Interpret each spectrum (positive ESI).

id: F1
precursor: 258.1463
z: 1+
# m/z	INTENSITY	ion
133.087	6
202.121	8	C13H16NO+ (C3H4O lost)
210.090	5	C14H12NO+ (C2H8O lost)
212.141	7	C15H18N+ (CH2O2 lost)
213.113	20	C14H15NO+•
214.121	7	C14H16NO+ (C2H4O lost)
223.110	8	C16H15O+ (H2O + NH3 lost)
225.113	7	C15H15NO+•
240.136	21	C16H18NO+ (H2O lost)
258.147	100	C16H20NO2+ (precursor)
END
Ion C16H20NO2+, likely [M+H]+ of C16H19NO2; structure open. Confidence 0.96. Retention time: 3.1 min.

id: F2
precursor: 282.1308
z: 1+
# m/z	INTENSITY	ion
94.064	7	C6H8N+
99.043	100	C5H7O2+
117.054	20	C5H9O3+
120.043	13	C7H6NO+
138.054	41	C7H8NO2+
150.054	12	C8H8NO2+
166.085	64	C9H12NO2+
178.085	72	C10H12NO2+
236.089	9	C12H14NO4+ (C2H6O lost)
282.131	81	C14H20NO5+ (precursor)
END
Ion C14H20NO5+, likely [M+H]+ of C14H19NO5; structure open. Likely class: Benzene and substituted derivatives. Confidence 0.88. Retention time: 3.1 min.

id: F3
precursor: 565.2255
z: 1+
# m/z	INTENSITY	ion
105.033	4	C7H5O+
149.058	28	C9H9O2+
192.100	6	C11H14NO2+
208.095	6	C11H14NO3+
219.172	19	C15H23O+
220.176	3
276.097	16	C16H13F3N+
294.107	100
312.120	10	C18H18NO4+
330.131	28	C19H17F3N2+•
END
Formula only (level 4): C32H31F3N2O4, [M+H]+. Retention time: 3.2 min.

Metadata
Sample origin: Homo sapiens
Acquired on: Q Exactive
Extract: methanol-water (1:1)
Material: tooth powder
Method: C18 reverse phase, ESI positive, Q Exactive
Clinical group: no disease reported
Study: phase2 1000 teeth
Accession: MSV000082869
